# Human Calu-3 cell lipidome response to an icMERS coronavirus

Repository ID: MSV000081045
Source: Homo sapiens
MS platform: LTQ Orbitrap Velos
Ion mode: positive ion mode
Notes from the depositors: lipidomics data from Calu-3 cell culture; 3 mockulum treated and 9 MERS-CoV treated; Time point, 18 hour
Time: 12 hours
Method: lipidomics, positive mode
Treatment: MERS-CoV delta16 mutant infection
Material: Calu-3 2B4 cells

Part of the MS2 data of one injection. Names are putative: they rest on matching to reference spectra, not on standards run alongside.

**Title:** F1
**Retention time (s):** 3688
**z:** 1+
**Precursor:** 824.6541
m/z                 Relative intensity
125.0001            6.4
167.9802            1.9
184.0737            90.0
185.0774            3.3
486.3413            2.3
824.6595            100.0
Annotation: Lipid: PC O-40:4 (C48H90NO7P, [M+H]+). Sum composition; the individual chains are not resolved.
Fragment ions: 824.6595 C48H91NO7P+ precursor | 184.0737 C5H15NO4P+ | 125.0001 C2H6O4P+

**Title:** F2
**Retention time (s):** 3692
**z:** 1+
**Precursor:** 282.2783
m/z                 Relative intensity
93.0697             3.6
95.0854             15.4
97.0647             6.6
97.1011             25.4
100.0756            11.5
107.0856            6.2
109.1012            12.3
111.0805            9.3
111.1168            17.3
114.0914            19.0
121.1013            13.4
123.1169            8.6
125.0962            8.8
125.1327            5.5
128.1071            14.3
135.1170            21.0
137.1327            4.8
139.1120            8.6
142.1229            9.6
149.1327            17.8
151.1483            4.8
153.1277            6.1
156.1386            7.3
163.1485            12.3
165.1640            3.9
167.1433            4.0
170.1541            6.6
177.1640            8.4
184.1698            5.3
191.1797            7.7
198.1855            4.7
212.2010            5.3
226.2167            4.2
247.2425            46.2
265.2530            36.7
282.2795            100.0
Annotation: [M+H]+ of FA 18:1 amide, C18H35NO; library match, given at the level the spectrum supports. The chain is known only by its carbons and double bonds. Class: fatty acid amide.
Fragment ions: 282.2795 C18H36NO+ precursor | 265.2530 C18H33O+ (loss of NH3) | 247.2425 C18H31+ (loss of H2O + NH3) | 226.2167 C14H28NO+ (loss of C4H8) | 212.2010 C13H26NO+ (loss of C5H10) | 198.1855 C12H24NO+ (loss of C6H12) | 184.1698 C11H22NO+ (loss of C7H14) | 170.1541 C10H20NO+ | 167.1433 C11H19O+ | 165.1640 C12H21+ | 156.1386 C9H18NO+ | 153.1277 C10H17O+ | 151.1483 C11H19+ | 149.1327 C11H17+ | 142.1229 C8H16NO+ | 139.1120 C9H15O+ | 137.1327 C10H17+ | 135.1170 C10H15+ | 128.1071 C7H14NO+ | 125.1327 C9H17+ | 125.0962 C8H13O+ | 123.1169 C9H15+ | 121.1013 C9H13+ | 114.0914 C6H12NO+ | 111.1168 C8H15+ | 111.0805 C7H11O+ | 109.1012 C8H13+ | 107.0856 C8H11+ | 100.0756 C5H10NO+ | 97.1011 C7H13+ | 97.0647 C6H9O+ | 95.0854 C7H11+ | 93.0697 C7H9+

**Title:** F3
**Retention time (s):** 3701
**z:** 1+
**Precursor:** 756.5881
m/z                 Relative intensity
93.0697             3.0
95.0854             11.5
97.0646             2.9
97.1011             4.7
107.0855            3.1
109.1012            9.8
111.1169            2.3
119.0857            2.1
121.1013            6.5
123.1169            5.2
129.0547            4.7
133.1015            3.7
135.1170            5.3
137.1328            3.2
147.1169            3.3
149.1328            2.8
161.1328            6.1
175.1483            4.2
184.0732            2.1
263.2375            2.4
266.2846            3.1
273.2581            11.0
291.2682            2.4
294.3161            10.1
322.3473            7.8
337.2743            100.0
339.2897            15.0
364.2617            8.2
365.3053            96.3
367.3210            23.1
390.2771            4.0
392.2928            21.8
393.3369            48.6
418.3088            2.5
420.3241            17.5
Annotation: The ion is C43H83NO7P+. Likely class: Glycerophospholipids. (p = 1.00).
Fragment ions: 420.3241 C22H47NO4P+ | 393.3369 C25H45O3+ | 392.2928 C20H43NO4P+ | 390.2771 C20H41NO4P+ | 367.3210 C23H43O3+ | 365.3053 C23H41O3+ | 364.2617 C18H39NO4P+ | 339.2897 C21H39O3+ | 337.2743 C21H37O3+ | 322.3473 C22H44N+ | 294.3161 C20H40N+ | 273.2581 C20H33+ | 175.1483 C13H19+ | 161.1328 C12H17+ | 135.1170 C10H15+ | 129.0547 C6H9O3+ | 123.1169 C9H15+ | 121.1013 C9H13+ | 109.1012 C8H13+ | 97.1011 C7H13+ | 95.0854 C7H11+

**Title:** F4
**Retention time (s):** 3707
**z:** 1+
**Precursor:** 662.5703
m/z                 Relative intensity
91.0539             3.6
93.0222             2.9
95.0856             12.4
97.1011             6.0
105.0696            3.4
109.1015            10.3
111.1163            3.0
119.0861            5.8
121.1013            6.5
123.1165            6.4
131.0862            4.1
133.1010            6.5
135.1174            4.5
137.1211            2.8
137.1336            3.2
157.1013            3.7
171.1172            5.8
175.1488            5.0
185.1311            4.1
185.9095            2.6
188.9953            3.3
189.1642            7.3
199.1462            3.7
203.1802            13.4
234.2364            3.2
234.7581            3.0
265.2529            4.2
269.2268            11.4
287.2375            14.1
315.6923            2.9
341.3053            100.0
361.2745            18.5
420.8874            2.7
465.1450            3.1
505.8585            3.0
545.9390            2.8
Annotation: C41H72O5, [M+NH4]+: DG 18:0_20:4 or an isomer (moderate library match). (diacylglycerol).
Fragment ions: 361.2745 C23H37O3+ | 341.3053 C21H41O3+ | 287.2375 C20H31O+ | 269.2268 C20H29+ | 203.1802 C15H23+ | 189.1642 C14H21+ | 175.1488 C13H19+ | 171.1172 C13H15+ | 157.1013 C12H13+ | 137.1336 C10H17+ | 135.1174 C10H15+ | 133.1010 C10H13+ | 131.0862 C10H11+ | 123.1165 C9H15+ | 121.1013 C9H13+ | 119.0861 C9H11+ | 111.1163 C8H15+ | 109.1015 C8H13+ | 105.0696 C8H9+ | 97.1011 C7H13+ | 95.0856 C7H11+ | 91.0539 C7H7+

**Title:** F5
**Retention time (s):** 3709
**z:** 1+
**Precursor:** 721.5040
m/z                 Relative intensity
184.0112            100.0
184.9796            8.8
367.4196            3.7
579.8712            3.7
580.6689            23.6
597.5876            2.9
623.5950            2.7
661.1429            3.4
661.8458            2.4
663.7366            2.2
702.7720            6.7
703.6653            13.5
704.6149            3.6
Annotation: Unassigned.
